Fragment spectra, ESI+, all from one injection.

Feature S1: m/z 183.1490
(55.0545, 0.020); (57.0701, 0.175) C4H9+; (72.0807, 1.000) C4H10N+; (73.0840, 0.031); (83.0490, 0.042) C5H7O+
(84.0807, 0.015); (85.0646, 0.023); (100.0755, 0.462) C5H10NO+; (101.0788, 0.017); (156.1380, 0.159) C9H18NO+
(157.1414, 0.012); (183.1488, 0.026) C10H19N2O+ (precursor)
Assignment: The ion is C10H19N2O+. tR 3.5 min.

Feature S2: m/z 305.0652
(113.0595, 0.161); (165.0655, 0.021); (191.0699, 0.247) C11H11O3+; (213.0542, 0.308) C13H9O3+; (215.0699, 0.049) C13H11O3+
(217.0497, 0.026); (217.0853, 0.051) C13H13O3+; (219.0647, 1.000) C12H11O4+; (220.0681, 0.070); (221.0440, 0.045) C11H9O5+
(231.0645, 0.029); (232.0681, 0.068); (233.0816, 0.028); (235.0596, 0.078) C12H11O5+; (243.0648, 0.206) C14H11O4+
(245.0439, 0.148) C13H9O5+; (246.0496, 0.023); (258.0472, 0.024); (259.0599, 0.062) C14H11O5+; (261.0752, 0.476) C14H13O5+
(262.0784, 0.045); (263.0545, 0.257) C13H11O6+; (269.0438, 0.219) C15H9O5+; (270.0472, 0.021); (274.9978, 0.035)
(286.1066, 0.055); (287.0544, 0.081) C15H11O6+; (305.0641, 0.060) C15H13O7+ (precursor)
Assignment: The ion is C15H13O7+. tR 3.6 min.

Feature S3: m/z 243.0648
(67.0179, 0.016) C4H3O+; (128.0618, 0.024); (144.0567, 0.018); (144.0805, 0.027); (147.0802, 0.011)
(155.0488, 0.016) C11H7O+; (156.0566, 0.023); (157.0646, 0.013); (159.0802, 0.069) C11H11O+; (167.0489, 0.020) C12H7O+
(169.0644, 0.009); (171.0801, 0.032) C12H11O+; (172.0513, 0.015); (177.0543, 0.018) C10H9O3+; (183.0438, 0.021) C12H7O2+
(184.0516, 0.101) C12H8O2+•; (185.0578, 0.009); (187.0750, 0.381) C12H11O2+; (188.0784, 0.022); (199.0751, 0.113) C13H11O2+
(200.0465, 0.023); (201.0538, 0.014); (215.0698, 0.288) C13H11O3+; (216.0734, 0.021); (228.0409, 0.020)
(233.0804, 0.149); (234.0839, 0.009); (243.0648, 1.000) C14H11O4+ (precursor)
Assignment: The ion is C14H11O4+. Possibly an in-source product of S2. tR 3.5 min.

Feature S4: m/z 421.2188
(179.0310, 0.006); (197.0419, 0.013) C7H10NaO5+; (247.1666, 0.007); (281.1722, 0.011) C14H26NaO4+; (331.1873, 0.012) C18H28NaO4+
(375.2123, 0.009); (385.1983, 0.031); (403.2085, 0.261) C21H32NaO6+; (404.2120, 0.041); (421.2188, 1.000) C21H34NaO7+ (precursor)
Assignment: C21H34NaO7+; most likely C21H34O7 as [M+Na]+. No structure assigned. tR 3.5 min.

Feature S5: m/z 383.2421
(81.0698, 0.114) C6H9+; (95.0490, 0.196) C6H7O+; (95.0854, 0.109) C7H11+; (105.0697, 0.114) C8H9+; (109.1010, 0.313) C8H13+
(119.0853, 0.228) C9H11+; (121.1010, 0.320); (123.0438, 0.746) C7H7O2+; (127.1115, 0.109) C8H15O+; (133.1009, 0.161) C10H13+
(141.0544, 0.280) C7H9O3+; (145.1009, 0.167) C11H13+; (147.1166, 0.265) C11H15+; (187.1478, 0.219) C14H19+; (189.1635, 0.547) C14H21+
(201.1634, 0.105) C15H21+; (203.1064, 0.117) C13H15O2+; (221.1165, 0.260) C13H17O3+; (225.1269, 0.116); (231.1374, 0.146)
(243.1375, 0.203); (249.1478, 0.157) C15H21O3+; (293.1895, 0.108) C21H25O+; (311.1998, 0.349) C21H27O2+; (329.2103, 1.000) C21H29O3+
(330.2137, 0.146); (347.2208, 0.642) C21H31O4+; (365.2313, 0.257) C21H33O5+
Assignment: The ion is C21H35O6+. Likely class: Prenol lipids. tR 3.5 min.

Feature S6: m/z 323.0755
(187.0749, 0.024); (191.0699, 0.163) C11H11O3+; (213.0542, 0.161) C13H9O3+; (214.0574, 0.013); (215.0699, 0.064) C13H11O3+
(217.0501, 0.019); (217.0854, 0.075) C13H13O3+; (219.0648, 0.850) C12H11O4+; (220.0681, 0.064); (221.0441, 0.028)
(231.0646, 0.020); (232.0682, 0.017); (233.0806, 0.042) C13H13O4+; (235.0596, 0.048) C12H11O5+; (243.0648, 0.312) C14H11O4+
(244.0687, 0.022); (245.0441, 0.164) C13H9O5+; (246.0492, 0.021); (259.0596, 0.056) C14H11O5+; (261.0753, 1.000) C14H13O5+
(262.0787, 0.087); (263.0546, 0.393) C13H11O6+; (264.0580, 0.030); (269.0440, 0.228) C15H9O5+; (270.0466, 0.021)
(287.0545, 0.074) C15H11O6+; (305.0649, 0.225) C15H13O7+; (306.0689, 0.017)
Assignment: C15H15O8+; most likely C15H14O8 as [M+H]+. No structure assigned. tR 3.6 min.
Chance of each structure for C15H14O8 [M+H]+: COc1cc(O)c(C(=O)O)c(C2=CC(=O)OC2(C)CC(=O)O)c1, p=0.32; COc1cc(O)c2c(c1)C1(CC(=O)O)OC(=O)CC1(C)OC2=O, p=0.08; COc1cc(O)c2c(c1)C(=CC(=O)O)C(C)(CC(=O)O)OC2=O, p=0.06; not listed, p=0.54

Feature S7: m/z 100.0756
(53.0388, 0.006); (55.0545, 0.245) C4H7+; (56.0578, 0.006); (57.0701, 0.240) C4H9+; (58.0289, 0.018) C2H4NO+
(58.0734, 0.006); (60.0446, 0.006); (69.0335, 0.014) C4H5O+; (72.0807, 0.018) C4H10N+; (82.0650, 0.010)
(83.0490, 0.250) C5H7O+; (84.0524, 0.007); (100.0755, 1.000) C5H10NO+ (precursor)
Assignment: The ion is C5H10NO+. tR 3.5 min.

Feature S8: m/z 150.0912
(77.9987, 0.014); (79.0541, 0.020) C6H7+; (80.0493, 0.031) C5H6N+; (81.0697, 0.019) C6H9+; (83.0490, 0.024) C5H7O+
(87.0039, 0.094); (91.0540, 0.016) C7H7+; (93.0697, 0.031) C7H9+; (95.0491, 0.013) C6H7O+; (95.0854, 0.013) C7H11+
(96.0092, 0.013); (105.0698, 0.036) C8H9+; (106.0650, 0.159) C7H8N+; (107.0853, 0.041) C8H11+; (109.0647, 0.013) C7H9O+
(110.0198, 0.043); (113.9635, 0.031); (121.1009, 0.016); (122.0962, 0.068) C8H12N+; (123.0440, 0.020)
(123.0802, 0.016) C8H11O+; (127.0387, 0.019); (131.9742, 0.019); (132.0441, 0.094); (132.0804, 0.024) C9H10N+
(133.0644, 0.014) C9H9O+; (133.1007, 0.014); (150.0910, 1.000) C9H12NO+ (precursor)
Assignment: The ion is C9H12NO+. tR 3.5 min.

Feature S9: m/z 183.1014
(55.0544, 0.060) C4H7+; (67.0542, 0.014) C5H7+; (73.0646, 0.015) C4H9O+; (83.0489, 0.037) C5H7O+; (93.0333, 0.030) C6H5O+
(93.0697, 0.024) C7H9+; (95.0489, 0.015) C6H7O+; (95.0853, 0.020) C7H11+; (98.9840, 0.130); (109.1010, 0.019) C8H13+
(111.0438, 0.202) C6H7O2+; (113.9635, 0.060); (119.0853, 0.042) C9H11+; (123.0438, 0.097) C7H7O2+; (123.0801, 0.029) C8H11O+
(125.0595, 0.021) C7H9O2+; (127.0152, 0.073); (131.9740, 0.026); (137.0959, 0.026) C9H13O+; (139.0751, 0.019) C8H11O2+
(141.0543, 0.057) C7H9O3+; (141.9583, 0.017); (147.0801, 0.042) C10H11O+; (155.0463, 0.028); (159.9689, 0.020)
(165.0907, 0.229) C10H13O2+; (166.0954, 0.017); (183.1012, 1.000) C10H15O3+ (precursor)
Assignment: C10H15O3+; most likely C10H14O3 as [M+H]+. No structure assigned. tR 3.4 min.

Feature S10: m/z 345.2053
(81.0698, 0.359) C6H9+; (95.0853, 0.193) C7H11+; (102.0912, 0.547); (107.0853, 0.226) C8H11+; (109.1010, 0.630) C8H13+
(119.0853, 0.266) C9H11+; (123.1165, 0.134) C9H15+; (145.1009, 0.346) C11H13+; (157.1008, 0.212) C12H13+; (159.0801, 0.136) C11H11O+
(159.1167, 0.171) C12H15+; (173.0958, 0.234) C12H13O+; (185.1322, 0.134) C14H17+; (187.1478, 0.461) C14H19+; (199.1477, 0.150) C15H19+
(201.0907, 0.280) C13H13O2+; (201.1633, 0.294) C15H21+; (219.1008, 0.165) C13H15O3+; (229.1224, 0.139) C15H17O2+; (229.1581, 0.288) C16H21O+
(249.1636, 0.210) C19H21+; (267.1743, 0.213) C19H23O+; (281.1896, 0.143) C20H25O+; (291.1736, 0.134) C21H23O+; (299.1998, 0.144) C20H27O2+
(309.1839, 0.490) C21H25O2+; (327.1947, 0.640) C21H27O3+; (345.2059, 1.000) C21H29O4+ (precursor)
Assignment: The ion is C21H29O4+. tR 3.5 min.

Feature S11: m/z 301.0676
(70.0252, 0.016); (163.0722, 0.055); (217.0853, 0.013); (243.0647, 0.077) C14H11O4+; (255.0624, 0.013)
(257.0780, 1.000) C13H14NaO4+; (258.0813, 0.075); (260.0908, 0.035); (261.0752, 0.041) C14H13O5+; (265.0464, 0.052)
(275.0893, 0.016); (283.0572, 0.532) C14H12NaO5+; (284.0608, 0.041); (298.1046, 0.012); (301.0676, 0.840) C14H14NaO6+ (precursor)
Assignment: C14H14NaO6+; most likely C14H14O6 as [M+Na]+. No structure assigned. tR 3.5 min.
Chance of each structure for C14H14O6 [M+Na]+: Alternarienonic acid, COc1cc(O)c(C(=O)O)c(C2=C(C)CC(O)C2=O)c1, p=0.12; COc1cc(O)c2c(c1)C(C(=O)O)=C(C)CC(O)C2=O, p=0.03; not listed, p=0.85

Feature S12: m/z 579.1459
(257.0780, 0.424) C13H14NaO4+; (258.0814, 0.031); (265.0466, 0.012); (283.0572, 0.162) C14H12NaO5+; (284.0602, 0.013)
(301.0676, 1.000) C14H14NaO6+; (302.0711, 0.089)
Assignment: The ion is C28H28NaO12+. tR 3.5 min.

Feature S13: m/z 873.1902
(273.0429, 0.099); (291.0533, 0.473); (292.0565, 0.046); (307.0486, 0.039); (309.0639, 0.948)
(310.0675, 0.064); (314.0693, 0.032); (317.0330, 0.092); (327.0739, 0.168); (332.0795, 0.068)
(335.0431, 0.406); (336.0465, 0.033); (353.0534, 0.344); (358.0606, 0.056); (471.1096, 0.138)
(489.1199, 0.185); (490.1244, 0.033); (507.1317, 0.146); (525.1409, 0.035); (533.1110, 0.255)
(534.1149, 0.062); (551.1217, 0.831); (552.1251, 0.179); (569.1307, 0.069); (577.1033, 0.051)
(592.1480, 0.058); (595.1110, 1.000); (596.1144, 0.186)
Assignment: No confident match or formula. tR 3.5 min.

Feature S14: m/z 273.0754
(69.0335, 0.028) C4H5O+; (86.0963, 0.026); (128.0618, 0.021); (141.0696, 0.069) C11H9+; (143.0852, 0.038) C11H11+
(145.0646, 0.014); (145.1009, 0.017); (159.0799, 0.018); (169.0645, 0.074) C12H9O+; (171.0801, 0.054) C12H11O+
(173.0960, 0.019); (197.0595, 0.100) C13H9O2+; (199.0751, 0.243) C13H11O2+; (200.0786, 0.017); (213.1274, 0.024)
(215.0698, 0.030) C13H11O3+; (217.0853, 0.016); (225.0540, 0.031) C14H9O3+; (227.0698, 0.181) C14H11O3+; (228.0731, 0.014)
(229.0855, 0.181) C14H13O3+; (230.0892, 0.014); (231.0641, 0.037) C13H11O4+; (245.0805, 0.071) C14H13O4+; (255.0647, 0.524) C15H11O4+
(255.1358, 0.024); (256.0680, 0.052); (273.0753, 1.000) C15H13O5+ (precursor)
Assignment: The ion is C15H13O5+. tR 3.6 min.

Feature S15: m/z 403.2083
(123.1163, 0.005); (139.0724, 0.008); (163.0366, 0.009); (202.1067, 0.006); (211.1075, 0.005)
(227.1393, 0.006); (245.1507, 0.057) C14H22NaO2+; (246.1544, 0.006); (257.1131, 0.007); (263.1613, 0.360) C14H24NaO3+
(264.1648, 0.033); (291.0540, 0.010); (309.0635, 0.027); (335.0433, 0.016); (353.0533, 0.021)
(357.1650, 0.010); (358.1701, 0.006); (385.1984, 0.056) C21H30NaO5+; (386.2020, 0.007); (403.2086, 1.000) C21H32NaO6+ (precursor)
Assignment: C21H32NaO6+; most likely C21H32O6 as [M+Na]+. No structure assigned. tR 3.5 min.

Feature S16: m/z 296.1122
(81.0697, 0.048) C6H9+; (84.0808, 0.029); (102.0912, 0.043); (123.1166, 0.078) C9H15+; (143.0945, 0.030)
(146.0598, 0.019); (150.0914, 0.038); (161.0957, 0.021); (175.0750, 0.041) C11H11O2+; (181.0491, 0.033)
(189.0910, 0.047) C12H13O2+; (199.0753, 0.022); (202.1068, 0.038); (215.0702, 0.050) C13H11O3+; (217.0855, 0.658) C13H13O3+
(218.0892, 0.059); (231.1009, 0.030); (233.0805, 0.101) C13H13O4+; (235.0960, 0.157) C13H15O4+; (243.0648, 0.166) C14H11O4+
(250.8462, 0.021); (254.0756, 0.027); (259.0968, 0.022); (261.0753, 1.000) C14H13O5+; (262.0786, 0.094)
(263.0748, 0.041); (279.0854, 0.028); (291.0540, 0.076)
Assignment: The ion is C14H18NO6+. tR 3.5 min.

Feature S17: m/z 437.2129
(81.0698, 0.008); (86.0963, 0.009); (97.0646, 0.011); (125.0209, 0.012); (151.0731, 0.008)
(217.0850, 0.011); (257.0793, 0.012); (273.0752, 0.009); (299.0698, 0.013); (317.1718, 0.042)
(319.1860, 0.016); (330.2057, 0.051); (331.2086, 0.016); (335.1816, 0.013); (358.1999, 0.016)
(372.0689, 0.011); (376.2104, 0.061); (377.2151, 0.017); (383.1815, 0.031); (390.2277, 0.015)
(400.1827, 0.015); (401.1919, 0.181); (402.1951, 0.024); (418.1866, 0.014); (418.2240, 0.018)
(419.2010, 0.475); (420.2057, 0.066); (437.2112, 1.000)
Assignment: Unassigned. tR 3.6 min.

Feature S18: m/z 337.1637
(73.0283, 0.192) C3H5O2+; (99.0439, 0.071) C5H7O2+; (119.0853, 0.067) C9H11+; (123.0438, 0.088) C7H7O2+; (131.0855, 0.089) C10H11+
(145.1010, 0.071) C11H13+; (159.0802, 0.083) C11H11O+; (161.0958, 0.116) C11H13O+; (179.1063, 0.126) C11H15O2+; (183.1165, 0.134) C14H15+
(185.0959, 0.112) C13H13O+; (191.1062, 0.097) C12H15O2+; (196.0878, 0.069); (199.1115, 0.324) C14H15O+; (201.1271, 0.161) C14H17O+
(211.1114, 1.000) C15H15O+; (212.1149, 0.126); (219.1375, 0.079) C14H19O2+; (229.1219, 0.881) C15H17O2+; (230.1254, 0.084)
(231.0649, 0.127); (247.1323, 0.172) C15H19O3+; (255.1375, 0.085) C17H19O2+; (283.1323, 0.092) C18H19O3+; (301.1429, 0.334) C18H21O4+
(303.0494, 0.335); (319.1529, 0.239) C18H23O5+; (337.1620, 0.477) C18H25O6+ (precursor)
Assignment: C18H25O6+; most likely C18H24O6 as [M+H]+. No structure assigned. tR 3.5 min.

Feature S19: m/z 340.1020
(191.0699, 0.058) C11H11O3+; (213.0542, 0.056) C13H9O3+; (215.0703, 0.020); (217.0856, 0.055) C13H13O3+; (219.0648, 0.430) C12H11O4+
(220.0684, 0.029); (221.0438, 0.011); (233.0801, 0.020); (235.0602, 0.019); (243.0648, 0.162) C14H11O4+
(244.0673, 0.011); (245.0440, 0.085) C13H9O5+; (259.0594, 0.038); (261.0754, 1.000) C14H13O5+; (262.0786, 0.077)
(263.0546, 0.312) C13H11O6+; (264.0583, 0.022); (269.0440, 0.160) C15H9O5+; (270.0471, 0.011); (279.0861, 0.011)
(287.0547, 0.058) C15H11O6+; (291.0529, 0.013); (305.0650, 0.665) C15H13O7+; (306.0684, 0.059); (309.0637, 0.010)
(323.0753, 0.122) C15H15O8+
Assignment: C15H18NO8+; most likely C15H14O8 as [M+NH4]+. No structure assigned. tR 3.6 min.
Chance of each structure for C15H14O8 [M+NH4]+: COc1cc(O)c(C(=O)O)c(C2=CC(=O)OC2(C)CC(=O)O)c1, p=0.30; COc1cc(O)c2c(c1)C1(CC(=O)O)OC(=O)CC1(C)OC2=O, p=0.16; COc1cc(O)c2c(c1)C(=CC(=O)O)C(C)(CC(=O)O)OC2=O, p=0.14; COc1cc(O)c2c(c1)C1(CC(=O)OC1(C)CC(=O)O)OC2=O, p=0.06; not listed, p=0.34

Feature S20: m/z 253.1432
(81.0697, 0.069) C6H9+; (95.0853, 0.071) C7H11+; (105.0697, 0.062) C8H9+; (107.0854, 0.066) C8H11+; (109.0646, 0.076) C7H9O+
(117.0696, 0.111) C9H9+; (119.0854, 0.125) C9H11+; (121.0646, 0.072) C8H9O+; (133.1010, 0.116) C10H13+; (135.0801, 0.077) C9H11O+
(147.1167, 0.076) C11H15+; (161.0959, 0.106) C11H13O+; (163.0751, 0.382) C10H11O2+; (171.1166, 0.092) C13H15+; (173.0956, 0.109) C12H13O+
(175.1110, 0.074) C12H15O+; (177.1273, 0.079) C12H17O+; (189.1271, 0.273) C13H17O+; (191.1066, 0.073) C12H15O2+; (207.1374, 0.335) C13H19O2+
(217.1219, 0.348) C14H17O2+; (217.1562, 0.079); (219.1013, 0.093) C13H15O3+; (235.1323, 1.000) C14H19O3+; (235.1675, 0.210)
(236.1352, 0.082); (237.1117, 0.127) C13H17O4+; (253.1440, 0.095) C14H21O4+ (precursor)
Assignment: C14H21O4+; most likely C14H20O4 as [M+H]+. No structure assigned. tR 3.5 min.

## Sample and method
Species: Alternaria
Acquired on: Q Exactive
This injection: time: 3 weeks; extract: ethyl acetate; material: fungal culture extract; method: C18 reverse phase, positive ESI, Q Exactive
Title: Chemical and Genetic Fungal Diversity
Accession: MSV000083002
